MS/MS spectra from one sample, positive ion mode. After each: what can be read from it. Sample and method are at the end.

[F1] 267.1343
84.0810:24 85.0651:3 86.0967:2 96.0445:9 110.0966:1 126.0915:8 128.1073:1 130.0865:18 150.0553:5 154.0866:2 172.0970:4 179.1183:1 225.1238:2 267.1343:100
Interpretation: C13H19N2O4+; most likely C13H18N2O4 as [M+H]+. No structure assigned. Likely class: Carboxylic acids and derivatives. (p = 0.71). Eluted at 0.7 min.
Peak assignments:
  267.1343 = C13H19N2O4+ (precursor)
  225.1238 = C11H17N2O3+
  179.1183 = C10H15N2O+
  172.0970 = C8H14NO3+
  154.0866 = C8H12NO2+
  150.0553 = C8H8NO2+
  130.0865 = C6H12NO2+
  128.1073 = C7H14NO+
  126.0915 = C7H12NO+
  110.0966 = C7H12N+
  96.0445 = C5H6NO+
  86.0967 = C5H12N+
  85.0651 = C5H9O+
  84.0810 = C5H10N+
Candidates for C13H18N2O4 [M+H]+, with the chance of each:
  CC(=O)NC(CCCCn1ccc(=O)cc1)C(=O)O (in silico), p=12%
  CC(=O)NC(CCCC[n+]1cccc(O)c1)C(=O)[O-] (in silico), p=3%
  not listed, p=85%

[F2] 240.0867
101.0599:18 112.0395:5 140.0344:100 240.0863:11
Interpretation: C11H14NO5+; most likely C11H13NO5 as [M+H]+. No structure assigned. Likely class: Pyridines and derivatives. (p = 0.94). Eluted at 0.7 min.
Peak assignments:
  240.0863 = C11H14NO5+ (precursor)
  140.0344 = C6H6NO3+
  112.0395 = C5H6NO2+
  101.0599 = C5H9O2+

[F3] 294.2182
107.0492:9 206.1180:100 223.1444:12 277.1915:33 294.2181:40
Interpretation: Ion formula probably C16H28N3O2+. (p = 0.64). Eluted at 0.7 min.
Peak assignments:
  294.2181 = C16H28N3O2+ (precursor)
  277.1915 = C16H25N2O2+
  223.1444 = C12H19N2O2+
  206.1180 = C12H16NO2+
  107.0492 = C7H7O+
Candidates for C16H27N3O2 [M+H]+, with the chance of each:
  NCCCCNCCCNC(=O)CCc1ccc(O)cc1 (in silico), p=15%
  not listed, p=85%

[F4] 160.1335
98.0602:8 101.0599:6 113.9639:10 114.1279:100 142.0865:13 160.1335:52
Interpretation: The ion is C8H18NO2+. (p = 1.00). Eluted at 0.7 min.
Peak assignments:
  160.1335 = C8H18NO2+ (precursor)
  114.1279 = C7H16N+
  101.0599 = C5H9O2+
  98.0602 = C5H8NO+

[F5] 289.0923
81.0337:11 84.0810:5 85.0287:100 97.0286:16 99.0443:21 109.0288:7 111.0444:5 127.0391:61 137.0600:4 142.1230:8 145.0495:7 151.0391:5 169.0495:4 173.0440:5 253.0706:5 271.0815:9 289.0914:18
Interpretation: The ion is C12H17O8+. (p = 0.99). Eluted at 0.7 min.
Peak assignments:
  289.0914 = C12H17O8+ (precursor)
  271.0815 = C12H15O7+
  253.0706 = C12H13O6+
  173.0440 = C7H9O5+
  169.0495 = C8H9O4+
  151.0391 = C8H7O3+
  145.0495 = C6H9O4+
  137.0600 = C8H9O2+
  127.0391 = C6H7O3+
  111.0444 = C6H7O2+
  109.0288 = C6H5O2+
  99.0443 = C5H7O2+
  97.0286 = C5H5O2+
  85.0287 = C4H5O2+
  81.0337 = C5H5O+

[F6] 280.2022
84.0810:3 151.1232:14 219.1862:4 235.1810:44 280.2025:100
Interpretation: The ion is C15H26N3O2+. (p = 0.99). Eluted at 0.7 min.
Peak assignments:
  280.2025 = C15H26N3O2+ (precursor)
  235.1810 = C14H23N2O+
  219.1862 = C14H23N2+
  151.1232 = C9H15N2+
  84.0810 = C5H10N+

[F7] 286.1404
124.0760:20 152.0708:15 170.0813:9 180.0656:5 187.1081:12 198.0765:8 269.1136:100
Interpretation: The ion is C12H20N3O5+. (p = 0.98). Eluted at 0.9 min.
Peak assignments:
  269.1136 = C12H17N2O5+
  198.0765 = C9H12NO4+
  187.1081 = C8H15N2O3+
  180.0656 = C9H10NO3+
  170.0813 = C8H12NO3+
  152.0708 = C8H10NO2+
  124.0760 = C7H10NO+

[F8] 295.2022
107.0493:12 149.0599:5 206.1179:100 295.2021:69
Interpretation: C16H27N2O3+; most likely C16H26N2O3 as [M+H]+. No structure assigned. (p = 0.87). Eluted at 2.0 min.
Peak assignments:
  295.2021 = C16H27N2O3+ (precursor)
  206.1179 = C12H16NO2+
  149.0599 = C9H9O2+
  107.0493 = C7H7O+
Candidates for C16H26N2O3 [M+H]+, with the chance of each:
  O=C(CCc1ccc(O)cc1)NCCCNCCCCO (in silico), p=20%
  not listed, p=80%

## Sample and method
Source: Mus musculus
Mass spectrometer: Q Exactive
Material: feces
Method: LC-MS/MS positive mode, Q Exactive, C18
Extract: 50% methanol in water
Data set: Sex differences in HCC mouse fecal
Tags: bile acids, cholestasis, sex differences, fecal
